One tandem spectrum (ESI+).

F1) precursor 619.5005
strong (>30%): 319.2252 321.2404 477.9902 540.0059
medium (5-30%): 289.1990 [C15H29O5+] 290.2041 307.2127 [C15H31O6+] 308.2175 309.2131 320.2293 322.2451 323.2564 335.2177 343.1731 351.9606 393.9704 413.9762 415.9737 455.9863 475.9927 541.0037 558.0142
What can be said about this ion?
Ion formula C36H68NaO6+; adduct and structure open. Elutes at 341 s.

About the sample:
Mass spectrometer: maXis
Run type: blank
Project: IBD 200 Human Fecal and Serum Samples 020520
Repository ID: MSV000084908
